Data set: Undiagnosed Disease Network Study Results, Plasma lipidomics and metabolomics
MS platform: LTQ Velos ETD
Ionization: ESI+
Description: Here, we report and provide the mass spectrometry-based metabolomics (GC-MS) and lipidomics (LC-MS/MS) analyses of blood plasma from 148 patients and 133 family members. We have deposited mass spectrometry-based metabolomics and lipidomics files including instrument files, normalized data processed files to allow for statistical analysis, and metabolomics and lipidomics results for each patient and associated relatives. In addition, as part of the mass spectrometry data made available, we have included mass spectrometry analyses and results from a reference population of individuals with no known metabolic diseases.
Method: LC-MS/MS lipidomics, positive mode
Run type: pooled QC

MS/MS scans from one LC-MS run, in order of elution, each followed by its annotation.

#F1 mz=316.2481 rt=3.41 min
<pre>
- 257.176 / 999 <C14H25O4+ (loss of C3H9N)>
- 85.068 / 224
- 299.191 / 111
- 155.176 / 84
- 257.791 / 22
- 281.212 / 21
</pre>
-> Ion formula C17H34NO4+; adduct and structure open.

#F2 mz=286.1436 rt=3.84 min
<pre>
- 286.144 / 999 <C17H20NO3+ precursor>
- 201.055 / 599 <C12H9O3+ (loss of C5H11N)>
- 183.175 / 122
- 135.044 / 63 <C8H7O2+ (loss of C9H13NO)>
- 112.076 / 26 <C6H10NO+ (loss of C11H10O2)>
- 173.060 / 13
</pre>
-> Ion formula C17H20NO3+; adduct and structure open. Class: Benzodioxoles.

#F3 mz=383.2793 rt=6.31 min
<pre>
- 121.065 / 999 <C8H9O+>
- 165.091 / 752 <C10H13O2+>
- 271.154 / 491 <C14H23O5+ (loss of C8H16)>
- 133.086 / 373
- 209.117 / 190 <C12H17O3+ (loss of C10H22O2)>
- 233.190 / 174 <C16H25O+ (loss of C6H14O4)>
- 277.216 / 137 <C18H29O2+ (loss of C4H10O3)>
- 147.081 / 117 <C10H11O+>
- 183.102 / 65 <C10H15O3+>
- 177.112 / 57
- 227.128 / 46 <C12H19O4+ (loss of C10H20O)>
- 93.070 / 38
</pre>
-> Ion formula C22H39O5+; adduct and structure open.

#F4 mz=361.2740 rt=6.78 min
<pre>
- 361.274 / 999 <C23H37O3+ precursor>
- 119.086 / 536 <C9H11+>
- 129.055 / 468 <C6H9O3+>
- 95.085 / 417 <C7H11+>
- 93.070 / 403 <C7H9+>
- 133.101 / 384 <C10H13+>
- 121.101 / 343 <C9H13+>
- 91.054 / 334 <C7H7+>
- 105.070 / 328 <C8H9+>
- 203.180 / 318 <C15H23+ (loss of C8H14O3)>
- 107.085 / 278 <C8H11+>
- 131.086 / 235 <C10H11+>
- 147.117 / 208 <C11H15+>
- 269.227 / 207 <C20H29+ (loss of C3H8O3)>
- 109.101 / 199 <C8H13+>
- 135.117 / 170 <C10H15+>
- 145.102 / 151 <C11H13+>
- 117.070 / 147 <C9H9+>
- 161.133 / 142 <C12H17+>
- 171.117 / 141 <C13H15+ (loss of C10H22O3)>
- 157.101 / 140 <C12H13+>
- 123.081 / 138 <C8H11O+>
- 175.148 / 113 <C13H19+ (loss of C10H18O3)>
- 185.133 / 101 <C14H17+ (loss of C9H20O3)>
- 132.138 / 93
- 97.065 / 93 <C6H9O+>
- 287.238 / 93 <C20H31O+ (loss of C3H6O2)>
- 129.019 / 89
- 159.117 / 85 <C12H15+>
- 123.117 / 77 <C9H15+>
- 143.086 / 73 <C11H11+>
- 129.070 / 71 <C10H9+>
- 149.133 / 67 <C11H17+>
- 175.112 / 66 <C12H15O+ (loss of C11H22O2)>
- 161.097 / 60 <C11H13O+>
- 149.096 / 60 <C10H13O+>
</pre>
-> Ion formula C23H37O3+; adduct and structure open.

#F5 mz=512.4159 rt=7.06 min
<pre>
- 133.086 / 999 <C6H13O3+>
- 177.112 / 255 <C8H17O4+>
- 327.202 / 223 <C14H31O8+ (loss of C12H27N)>
- 283.176 / 65 <C12H27O7+>
- 239.149 / 50 <C10H23O6+>
- 221.139 / 30
- 195.123 / 27
</pre>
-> C26H58NO8+; most likely C26H54O8 as [M+NH4]+. No structure assigned.
Chance of each structure for C26H54O8 [M+NH4]+: Dodecylheptaglycol, CCCCCCCCCCCCOCCOCCOCCOCCOCCOCCOCCO 0.38 | CCCCCCCCCCC(C)OCCOCCOCCOCCOCCOCCOCCO (in silico) 0.04 | CCCCCCCC(CCCC)OCCOCCOCCOCCOCCOCCOCCO 0.04 | other 0.54

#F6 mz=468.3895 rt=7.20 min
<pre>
- 133.086 / 999
- 283.176 / 586 <C12H27O7+ (loss of C12H27N)>
- 177.112 / 300
- 239.149 / 95 <C10H23O6+>
- 195.123 / 87 <C8H19O5+>
- 151.097 / 27
</pre>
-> C24H54NO7+; most likely C24H50O7 as [M+NH4]+. No structure assigned. Class: Organooxygen compounds.
Chance of each structure for C24H50O7 [M+NH4]+: Hexaethylene glycol monododecyl ether, CCCCCCCCCCCCOCCOCCOCCOCCOCCOCCO 0.30 | CCCCCCCCCCC(C)OCCOCCOCCOCCOCCOCCO (in silico) 0.07 | CC(C)CC(C)CC(CC(C)C)OCCOCCOCCOCCOCCOCCO 0.07 | other 0.56

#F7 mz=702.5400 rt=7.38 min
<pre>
- 133.086 / 999 <C6H13O3+>
- 177.112 / 356 <C8H17O4+>
- 503.307 / 142 <C22H47O12+ (loss of C13H29N)>
- 221.139 / 64 <C10H21O5+>
- 131.070 / 48 <C6H11O3+>
- 175.097 / 31
- 265.165 / 30
- 459.280 / 24
- 309.191 / 21
</pre>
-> C35H76NO12+; most likely C35H72O12 as [M+NH4]+. No structure assigned. Class: Organooxygen compounds.
Chance of each structure for C35H72O12 [M+NH4]+: CCCCCCCCCCCCCOCCOCCOCCOCCOCCOCCOCCOCCOCCOCCOCCO 0.26 | CC(C)CCCCCCCCCCOCCOCCOCCOCCOCCOCCOCCOCCOCCOCCOCCO 0.11 | other 0.63

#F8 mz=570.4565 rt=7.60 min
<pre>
- 133.086 / 999 <C6H13O3+>
- 177.112 / 304 <C8H17O4+>
- 371.228 / 168 <C16H35O9+ (loss of C13H29N)>
- 327.202 / 52 <C14H31O8+>
- 221.139 / 43 <C10H21O5+>
- 283.175 / 36
- 104.107 / 33
- 239.149 / 24
- 131.070 / 22
</pre>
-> C29H64NO9+; most likely C29H60O9 as [M+NH4]+. No structure assigned. Class: Organooxygen compounds.
Chance of each structure for C29H60O9 [M+NH4]+: CCCCCCCCCCCC(C)OCCOCCOCCOCCOCCOCCOCCOCCO 0.27 | CCCCCCCCCCCCCOCCOCCOCCOCCOCCOCCOCCOCCO 0.18 | other 0.55

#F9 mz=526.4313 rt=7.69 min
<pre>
- 133.086 / 999
- 327.202 / 294 <C14H31O8+ (loss of C13H29N)>
- 177.112 / 263
- 283.176 / 65 <C12H27O7+>
- 239.149 / 53 <C10H23O6+>
- 221.139 / 36
- 195.123 / 22
</pre>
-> C27H60NO8+; most likely C27H56O8 as [M+NH4]+. No structure assigned. Class: Organooxygen compounds.
Chance of each structure for C27H56O8 [M+NH4]+: CCCCCCCCCCCCCOCCOCCOCCOCCOCCOCCOCCO 0.17 | CCCCCCCCCCCC(C)OCCOCCOCCOCCOCCOCCOCCO (in silico) 0.09 | other 0.74

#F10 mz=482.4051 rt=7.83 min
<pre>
- 133.086 / 999
- 283.176 / 579 <C12H27O7+ (loss of C13H29N)>
- 177.112 / 299
- 239.149 / 95 <C10H23O6+>
- 195.123 / 87 <C8H19O5+>
- 151.097 / 24
</pre>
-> C25H56NO7+; most likely C25H52O7 as [M+NH4]+. No structure assigned. Class: Organooxygen compounds.
Chance of each structure for C25H52O7 [M+NH4]+: CCCCCCCCCCCCCOCCOCCOCCOCCOCCOCCO 0.24 | CCCCCCCCCCCC(C)OCCOCCOCCOCCOCCOCCO (in silico) 0.08 | other 0.68

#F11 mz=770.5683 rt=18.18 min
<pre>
- 645.558 / 999 <C38H78O5P+ (loss of C5H3NO3)>
- 184.072 / 914
- 646.531 / 756 <C40H73NO3P+ (loss of C3H8O5)>
</pre>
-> Ion formula C43H81NO8P+; adduct and structure open.

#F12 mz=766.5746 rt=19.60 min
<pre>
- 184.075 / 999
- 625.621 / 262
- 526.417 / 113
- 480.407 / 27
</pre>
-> ether phosphatidylcholine; PC O-36:5; C44H80NO7P; [M+H]+. Sum composition; the individual chains are not resolved.

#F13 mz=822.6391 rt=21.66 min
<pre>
- 184.073 / 999 <C5H15NO4P+>
- 763.649 / 905
- 639.626 / 192 <C41H83O4+ (loss of C7H6NO3P)>
- 762.940 / 109
- 497.296 / 53
- 283.294 / 33
- 764.600 / 31
- 540.299 / 31
- 790.642 / 26
- 536.468 / 25
- 284.297 / 21
</pre>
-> ether phosphatidylcholine; PC O-40:5; C48H88NO7P; [M+H]+. Only the total of carbons and double bonds is known.

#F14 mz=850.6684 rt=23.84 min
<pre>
- 184.074 / 999 <C5H15NO4P+>
- 667.620 / 316 <C49H79+ (loss of CH14NO7P)>
- 791.609 / 120
- 666.616 / 77
- 146.982 / 72
- 125.000 / 38
- 645.622 / 24
</pre>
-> Lipid PC O-42:5 (C50H92NO7P, [M+H]+); chains and positions are not fixed.

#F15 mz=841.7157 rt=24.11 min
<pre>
- 184.073 / 999 <C5H15NO4P+>
- 823.830 / 276
- 782.665 / 122
- 781.718 / 99
- 717.774 / 39
</pre>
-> Lipid: SM 44:2;O2 (C49H97N2O6P, [M+H]+). Sum composition; the individual chains are not resolved.

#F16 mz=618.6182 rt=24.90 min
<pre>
- 264.269 / 999 <C18H34N+>
- 282.280 / 216 <C18H36NO+>
- 250.254 / 156 <C17H32N+>
- 252.270 / 130 <C17H34N+>
- 265.273 / 101
- 268.264 / 28
- 354.374 / 26
- 283.283 / 21
</pre>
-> Ion formula C41H80NO2+; adduct and structure open. Class: Sphingolipids.
